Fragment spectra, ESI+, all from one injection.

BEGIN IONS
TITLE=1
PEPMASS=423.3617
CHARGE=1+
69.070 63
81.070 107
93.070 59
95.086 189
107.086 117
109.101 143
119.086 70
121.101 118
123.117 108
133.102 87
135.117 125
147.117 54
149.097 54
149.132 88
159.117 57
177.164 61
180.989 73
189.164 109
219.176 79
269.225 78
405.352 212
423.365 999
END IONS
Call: Ion formula C30H47O+; adduct and structure open. Class: Prenol lipids. (p = 0.97). Elutes at 7.4 min.
Annotated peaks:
- m/z 69.070 C5H9+
- m/z 81.070 C6H9+
- m/z 93.070 C7H9+
- m/z 95.086 C7H11+
- m/z 107.086 C8H11+
- m/z 109.101 C8H13+
- m/z 119.086 C9H11+
- m/z 121.101 C9H13+
- m/z 123.117 C9H15+
- m/z 133.102 C10H13+
- m/z 135.117 C10H15+
- m/z 147.117 C11H15+
- m/z 149.097 C10H13O+
- m/z 149.132 C11H17+
- m/z 159.117 C12H15+
- m/z 177.164 C13H21+
- m/z 189.164 C14H21+
- m/z 405.352 C30H45+ (loss of H2O)
- m/z 423.365 C30H47O+ precursor

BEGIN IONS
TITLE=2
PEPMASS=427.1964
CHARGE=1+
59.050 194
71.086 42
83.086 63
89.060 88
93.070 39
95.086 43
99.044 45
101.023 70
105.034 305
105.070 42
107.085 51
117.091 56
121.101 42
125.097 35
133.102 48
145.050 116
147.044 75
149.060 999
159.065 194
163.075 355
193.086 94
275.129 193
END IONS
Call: Tentative composition C21H31O9+. Another ion of the same compound would help confirm this. (p = 0.51). Elutes at 4.1 min.
Annotated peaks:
- m/z 59.050 C3H7O+
- m/z 71.086 C5H11+
- m/z 83.086 C6H11+
- m/z 89.060 C4H9O2+
- m/z 95.086 C7H11+
- m/z 99.044 C5H7O2+
- m/z 101.023 C4H5O3+
- m/z 105.034 C7H5O+
- m/z 105.070 C8H9+
- m/z 107.085 C8H11+
- m/z 117.091 C6H13O2+
- m/z 121.101 C9H13+
- m/z 133.102 C10H13+
- m/z 145.050 C6H9O4+
- m/z 147.044 C9H7O2+
- m/z 149.060 C9H9O2+
- m/z 159.065 C7H11O4+
- m/z 163.075 C10H11O2+
- m/z 193.086 C11H13O3+
- m/z 275.129 C16H19O4+ (loss of C5H12O5)

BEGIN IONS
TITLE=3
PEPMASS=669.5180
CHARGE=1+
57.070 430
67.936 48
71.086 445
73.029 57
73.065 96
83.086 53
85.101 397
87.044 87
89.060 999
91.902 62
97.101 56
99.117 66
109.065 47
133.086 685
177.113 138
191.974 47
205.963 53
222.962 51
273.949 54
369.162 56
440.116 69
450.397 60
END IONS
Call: Likely formula C35H72O11 ([M+H]+, ion C35H73O11+). Class: Organooxygen compounds. (p = 0.95). Elutes at 6.2 min.
Annotated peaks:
- m/z 57.070 C4H9+
- m/z 71.086 C5H11+
- m/z 73.029 C3H5O2+
- m/z 73.065 C4H9O+
- m/z 83.086 C6H11+
- m/z 85.101 C6H13+
- m/z 87.044 C4H7O2+
- m/z 89.060 C4H9O2+
- m/z 97.101 C7H13+
- m/z 99.117 C7H15+
- m/z 109.065 C7H9O+
- m/z 133.086 C6H13O3+
- m/z 177.113 C8H17O4+
Structure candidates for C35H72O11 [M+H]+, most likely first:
- CCCCCCCCCCCCCCCOCCOCCOCCOCCOCCOCCOCCOCCOCCOCCO, p=0.44
- something else, p=0.56

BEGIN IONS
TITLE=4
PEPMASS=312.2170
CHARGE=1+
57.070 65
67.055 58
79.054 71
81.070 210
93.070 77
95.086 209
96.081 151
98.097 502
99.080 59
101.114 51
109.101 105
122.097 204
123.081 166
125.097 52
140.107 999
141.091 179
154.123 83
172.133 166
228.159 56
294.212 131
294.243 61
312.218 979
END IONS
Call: Ion formula C17H30NO4+; adduct and structure open. (p = 0.99). Elutes at 3.9 min.
Annotated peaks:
- m/z 57.070 C4H9+
- m/z 67.055 C5H7+
- m/z 79.054 C6H7+
- m/z 81.070 C6H9+
- m/z 93.070 C7H9+
- m/z 95.086 C7H11+
- m/z 96.081 C6H10N+
- m/z 98.097 C6H12N+
- m/z 99.080 C6H11O+
- m/z 109.101 C8H13+
- m/z 122.097 C8H12N+ (loss of C9H18O4)
- m/z 123.081 C8H11O+ (loss of C9H19NO3)
- m/z 125.097 C8H13O+ (loss of C9H17NO3)
- m/z 140.107 C8H14NO+ (loss of C9H16O3)
- m/z 141.091 C8H13O2+ (loss of C9H17NO2)
- m/z 154.123 C9H16NO+ (loss of C8H14O3)
- m/z 172.133 C9H18NO2+ (loss of C8H12O2)
- m/z 228.159 C12H22NO3+ (loss of C5H8O)
- m/z 312.218 C17H30NO4+ precursor

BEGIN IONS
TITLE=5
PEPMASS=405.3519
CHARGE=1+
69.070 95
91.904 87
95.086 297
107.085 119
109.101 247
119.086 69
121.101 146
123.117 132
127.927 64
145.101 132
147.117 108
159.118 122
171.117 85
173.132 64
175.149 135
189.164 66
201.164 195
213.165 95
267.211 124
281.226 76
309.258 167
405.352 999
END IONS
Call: Ion formula C30H45+; adduct and structure open. (p = 0.98). Elutes at 7.3 min.
Annotated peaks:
- m/z 69.070 C5H9+
- m/z 95.086 C7H11+
- m/z 107.085 C8H11+
- m/z 109.101 C8H13+
- m/z 119.086 C9H11+
- m/z 121.101 C9H13+
- m/z 123.117 C9H15+
- m/z 145.101 C11H13+
- m/z 147.117 C11H15+
- m/z 159.118 C12H15+
- m/z 171.117 C13H15+
- m/z 173.132 C13H17+
- m/z 175.149 C13H19+
- m/z 189.164 C14H21+
- m/z 201.164 C15H21+
- m/z 213.165 C16H21+ (loss of C14H24)
- m/z 267.211 C20H27+ (loss of C10H18)
- m/z 281.226 C21H29+ (loss of C9H16)
- m/z 309.258 C23H33+ (loss of C7H12)
- m/z 405.352 C30H45+ precursor

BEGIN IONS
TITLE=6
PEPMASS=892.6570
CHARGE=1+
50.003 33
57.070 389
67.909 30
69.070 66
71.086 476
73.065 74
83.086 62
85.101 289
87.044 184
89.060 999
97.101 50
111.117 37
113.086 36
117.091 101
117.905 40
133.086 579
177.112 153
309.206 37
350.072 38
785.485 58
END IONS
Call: Likely formula C44H90O16 ([M+NH4]+, ion C44H94NO16+). Class: Organooxygen compounds. (p = 0.93). Elutes at 5.9 min.
Annotated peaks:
- m/z 57.070 C4H9+
- m/z 69.070 C5H9+
- m/z 71.086 C5H11+
- m/z 73.065 C4H9O+
- m/z 83.086 C6H11+
- m/z 85.101 C6H13+
- m/z 87.044 C4H7O2+
- m/z 89.060 C4H9O2+
- m/z 97.101 C7H13+
- m/z 117.091 C6H13O2+
- m/z 133.086 C6H13O3+
- m/z 177.112 C8H17O4+
Structure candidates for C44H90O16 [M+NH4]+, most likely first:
- CCCCCCCCCCCCCCOCCOCCOCCOCCOCCOCCOCCOCCOCCOCCOCCOCCOCCOCCOCCO, p=0.30
- something else, p=0.70

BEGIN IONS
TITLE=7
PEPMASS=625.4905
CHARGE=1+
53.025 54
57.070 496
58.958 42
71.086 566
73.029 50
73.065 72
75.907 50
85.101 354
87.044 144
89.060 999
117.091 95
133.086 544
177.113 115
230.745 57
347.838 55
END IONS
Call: Likely formula C33H68O10 ([M+H]+, ion C33H69O10+). Class: Organooxygen compounds. (p = 0.98). Elutes at 6.2 min.
Annotated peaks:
- m/z 57.070 C4H9+
- m/z 71.086 C5H11+
- m/z 73.029 C3H5O2+
- m/z 73.065 C4H9O+
- m/z 85.101 C6H13+
- m/z 87.044 C4H7O2+
- m/z 89.060 C4H9O2+
- m/z 117.091 C6H13O2+
- m/z 133.086 C6H13O3+
- m/z 177.113 C8H17O4+
Structure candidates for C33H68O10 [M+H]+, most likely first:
- CCCCCCCCCCCCCCCOCCOCCOCCOCCOCCOCCOCCOCCOCCO, p=0.30
- something else, p=0.70

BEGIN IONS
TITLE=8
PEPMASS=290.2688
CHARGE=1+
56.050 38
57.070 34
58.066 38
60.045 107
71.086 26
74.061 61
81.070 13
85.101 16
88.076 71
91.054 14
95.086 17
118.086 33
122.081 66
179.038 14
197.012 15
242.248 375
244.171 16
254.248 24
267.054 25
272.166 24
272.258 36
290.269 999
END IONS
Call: Ion formula C16H36NO3+; adduct and structure open. (p = 0.99). Elutes at 4.4 min.
Annotated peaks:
- m/z 56.050 C3H6N+
- m/z 57.070 C4H9+
- m/z 58.066 C3H8N+
- m/z 60.045 C2H6NO+
- m/z 71.086 C5H11+
- m/z 74.061 C3H8NO+
- m/z 85.101 C6H13+
- m/z 88.076 C4H10NO+
- m/z 95.086 C7H11+ (loss of C9H25NO3)
- m/z 118.086 C5H12NO2+ (loss of C11H24O)
- m/z 122.081 C4H12NO3+ (loss of C12H24)
- m/z 242.248 C15H32NO+ (loss of CH4O2)
- m/z 254.248 C16H32NO+ (loss of 2 H2O)
- m/z 272.258 C16H34NO2+ (loss of H2O)
- m/z 290.269 C16H36NO3+ precursor

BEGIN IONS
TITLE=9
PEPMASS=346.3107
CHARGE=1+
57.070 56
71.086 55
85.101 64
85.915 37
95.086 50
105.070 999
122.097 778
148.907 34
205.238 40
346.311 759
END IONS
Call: Likely formula C23H39NO ([M+H]+, ion C23H40NO+). Class: Fatty Acyls. (p = 0.98). Elutes at 6.8 min.
Annotated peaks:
- m/z 57.070 C4H9+
- m/z 71.086 C5H11+
- m/z 85.101 C6H13+
- m/z 95.086 C7H11+
- m/z 105.070 C8H9+
- m/z 122.097 C8H12N+
- m/z 346.311 C23H40NO+ precursor
Structure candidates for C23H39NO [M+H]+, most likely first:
- N-(2-phenylethyl)pentadecanamide, CCCCCCCCCCCCCCC(=O)NCCc1ccccc1, p=0.05
- something else, p=0.95

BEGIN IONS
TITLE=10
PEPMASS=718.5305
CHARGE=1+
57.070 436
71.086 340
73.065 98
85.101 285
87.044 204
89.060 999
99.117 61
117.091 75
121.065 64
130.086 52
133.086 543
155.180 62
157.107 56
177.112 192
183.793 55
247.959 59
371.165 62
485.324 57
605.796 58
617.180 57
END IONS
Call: Likely formula C35H72O13 ([M+NH4]+, ion C35H76NO13+). (p = 0.97). Elutes at 5.4 min.
Annotated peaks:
- m/z 57.070 C4H9+
- m/z 71.086 C5H11+
- m/z 73.065 C4H9O+
- m/z 85.101 C6H13+
- m/z 87.044 C4H7O2+
- m/z 89.060 C4H9O2+
- m/z 99.117 C7H15+
- m/z 117.091 C6H13O2+
- m/z 121.065 C8H9O+
- m/z 133.086 C6H13O3+
- m/z 155.180 C11H23+
- m/z 177.112 C8H17O4+
Structure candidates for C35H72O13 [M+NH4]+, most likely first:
- CCCCCCCCCCCOCCOCCOCCOCCOCCOCCOCCOCCOCCOCCOCCOCCO, p=0.48
- something else, p=0.52

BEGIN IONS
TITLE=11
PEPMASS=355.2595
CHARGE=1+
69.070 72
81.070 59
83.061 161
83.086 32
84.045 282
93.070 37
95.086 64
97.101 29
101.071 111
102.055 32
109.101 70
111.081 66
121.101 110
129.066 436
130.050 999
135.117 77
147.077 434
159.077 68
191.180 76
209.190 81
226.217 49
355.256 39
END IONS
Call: Likely formula C19H34N2O4 ([M+H]+, ion C19H35N2O4+). (p = 0.97). Elutes at 4.8 min.
Annotated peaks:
- m/z 69.070 C5H9+
- m/z 81.070 C6H9+
- m/z 83.061 C4H7N2+
- m/z 84.045 C4H6NO+
- m/z 95.086 C7H11+
- m/z 101.071 C4H9N2O+
- m/z 109.101 C8H13+
- m/z 111.081 C7H11O+
- m/z 121.101 C9H13+
- m/z 129.066 C5H9N2O2+
- m/z 130.050 C5H8NO3+
- m/z 135.117 C10H15+
- m/z 147.077 C5H11N2O3+
- m/z 159.077 C6H11N2O3+ (loss of C13H24O)
- m/z 191.180 C14H23+ (loss of C5H12N2O4)
- m/z 209.190 C14H25O+ (loss of C5H10N2O3)
- m/z 226.217 C14H28NO+ (loss of C5H7NO3)
- m/z 355.256 C19H35N2O4+ precursor

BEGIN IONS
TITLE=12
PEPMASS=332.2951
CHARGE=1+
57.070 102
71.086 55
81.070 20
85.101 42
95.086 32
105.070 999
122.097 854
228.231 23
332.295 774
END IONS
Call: Likely formula C22H37NO ([M+H]+, ion C22H38NO+). Class: Fatty Acyls. (p = 0.99). Elutes at 6.6 min.
Annotated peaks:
- m/z 57.070 C4H9+
- m/z 71.086 C5H11+
- m/z 85.101 C6H13+
- m/z 105.070 C8H9+
- m/z 122.097 C8H12N+
- m/z 332.295 C22H38NO+ precursor
Structure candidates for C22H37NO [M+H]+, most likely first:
- phenylethylamide 331, CCCCCCCCCCCCCC(=O)NCCc1ccccc1, p=0.30
- something else, p=0.70

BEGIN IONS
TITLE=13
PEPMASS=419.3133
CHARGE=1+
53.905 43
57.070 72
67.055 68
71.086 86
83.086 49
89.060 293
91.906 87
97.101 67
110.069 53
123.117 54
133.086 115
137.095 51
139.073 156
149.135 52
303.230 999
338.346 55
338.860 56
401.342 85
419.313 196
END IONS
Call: Likely formula C24H44O4 ([M+Na]+, ion C24H44NaO4+). Class: Fatty Acyls. (p = 0.93). Elutes at 7.0 min.
Annotated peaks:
- m/z 57.070 C4H9+
- m/z 67.055 C5H7+
- m/z 71.086 C5H11+
- m/z 83.086 C6H11+
- m/z 97.101 C7H13+
- m/z 123.117 C9H15+
- m/z 137.095 C9H13O+
- m/z 139.073 C6H12NaO2+
- m/z 303.230 C18H32NaO2+ (loss of C6H12O2)
- m/z 419.313 C24H44NaO4+ precursor
Structure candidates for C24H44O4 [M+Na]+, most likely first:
- 8-hexanoyloxyoctadec-9-enoic acid, CCCCCCCCC=CC(CCCCCCC(=O)O)OC(=O)CCCCC, p=0.48
- 12-hexanoyloxyoctadec-9-enoic acid, CCCCCCC(CC=CCCCCCCCC(=O)O)OC(=O)CCCCC, p=0.05
- CCCCCCCC(CC1OC(=O)C1CCCCCC)OC(=O)CCC(C)C, p=0.05
- something else, p=0.42

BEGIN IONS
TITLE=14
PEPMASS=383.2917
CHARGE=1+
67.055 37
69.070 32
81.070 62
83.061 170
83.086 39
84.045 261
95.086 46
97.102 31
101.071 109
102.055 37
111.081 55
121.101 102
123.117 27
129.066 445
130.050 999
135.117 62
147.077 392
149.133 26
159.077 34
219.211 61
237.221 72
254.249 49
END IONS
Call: Ion formula C21H39N2O4+; adduct and structure open. Class: Carboxylic acids and derivatives. (p = 1.00). Elutes at 5.3 min.
Annotated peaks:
- m/z 81.070 C6H9+
- m/z 83.061 C4H7N2+
- m/z 84.045 C4H6NO+
- m/z 95.086 C7H11+
- m/z 101.071 C4H9N2O+
- m/z 111.081 C7H11O+
- m/z 121.101 C9H13+
- m/z 129.066 C5H9N2O2+
- m/z 130.050 C5H8NO3+
- m/z 135.117 C10H15+
- m/z 147.077 C5H11N2O3+
- m/z 219.211 C16H27+ (loss of C5H12N2O4)
- m/z 237.221 C16H29O+ (loss of C5H10N2O3)
- m/z 254.249 C16H32NO+ (loss of C5H7NO3)

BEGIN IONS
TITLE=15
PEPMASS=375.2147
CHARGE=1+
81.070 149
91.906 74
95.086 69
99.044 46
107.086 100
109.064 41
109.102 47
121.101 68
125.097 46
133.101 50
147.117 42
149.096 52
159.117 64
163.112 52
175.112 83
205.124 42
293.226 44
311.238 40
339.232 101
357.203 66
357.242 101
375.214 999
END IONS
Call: Likely formula C20H32O5 ([M+Na]+, ion C20H32NaO5+). (p = 1.00). Elutes at 4.1 min.
Annotated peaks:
- m/z 81.070 C6H9+
- m/z 95.086 C7H11+
- m/z 99.044 C5H7O2+
- m/z 107.086 C8H11+
- m/z 109.064 C7H9O+
- m/z 109.102 C8H13+
- m/z 121.101 C9H13+
- m/z 125.097 C8H13O+
- m/z 133.101 C10H13+
- m/z 147.117 C11H15+
- m/z 149.096 C10H13O+
- m/z 159.117 C12H15+
- m/z 163.112 C11H15O+
- m/z 175.112 C12H15O+
- m/z 375.214 C20H32NaO5+ precursor
Structure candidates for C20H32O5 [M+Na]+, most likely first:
- Thromboxane A2, CCCCCC(O)C=CC1OC2CC(O2)C1CC=CCCCC(=O)O, p=0.19
- something else, p=0.81

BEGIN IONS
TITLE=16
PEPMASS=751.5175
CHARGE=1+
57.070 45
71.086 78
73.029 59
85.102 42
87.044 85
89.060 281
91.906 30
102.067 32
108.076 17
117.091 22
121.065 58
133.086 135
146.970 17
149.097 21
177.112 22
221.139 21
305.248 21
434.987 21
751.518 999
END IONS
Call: Likely formula C37H76O13 ([M+Na]+, ion C37H76NaO13+). Class: Organooxygen compounds. Another ion of the same compound would help confirm this. (p = 0.91). Elutes at 5.7 min.
Annotated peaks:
- m/z 57.070 C4H9+
- m/z 71.086 C5H11+
- m/z 73.029 C3H5O2+
- m/z 85.102 C6H13+
- m/z 87.044 C4H7O2+
- m/z 89.060 C4H9O2+
- m/z 117.091 C6H13O2+
- m/z 121.065 C8H9O+
- m/z 133.086 C6H13O3+
- m/z 177.112 C8H17O4+
- m/z 221.139 C10H21O5+
- m/z 305.248 C20H33O2+
- m/z 751.518 C37H76NaO13+ precursor

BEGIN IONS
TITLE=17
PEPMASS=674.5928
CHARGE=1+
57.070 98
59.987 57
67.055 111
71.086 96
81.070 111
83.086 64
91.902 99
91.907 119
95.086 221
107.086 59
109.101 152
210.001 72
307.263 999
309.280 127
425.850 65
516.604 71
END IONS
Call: Precursor ion composition C39H80NO7+; no structure assigned. Elutes at 7.8 min.
Annotated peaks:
- m/z 57.070 C4H9+
- m/z 67.055 C5H7+
- m/z 71.086 C5H11+
- m/z 81.070 C6H9+
- m/z 83.086 C6H11+
- m/z 95.086 C7H11+
- m/z 107.086 C8H11+
- m/z 109.101 C8H13+
- m/z 307.263 C20H35O2+
- m/z 309.280 C20H37O2+

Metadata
Sample origin: Homo sapiens
MS platform: Q Exactive
Preparation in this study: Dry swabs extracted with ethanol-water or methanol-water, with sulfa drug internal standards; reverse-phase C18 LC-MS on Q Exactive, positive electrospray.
Treatment: bacteriophage therapy with antibiotics
Time: day 13
Clinical group: Staphylococcus aureus device infection
Method: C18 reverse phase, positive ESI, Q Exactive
Extract: ethanol-water (1:1)
Material: skin swab
Dataset: Bacteriophage
MassIVE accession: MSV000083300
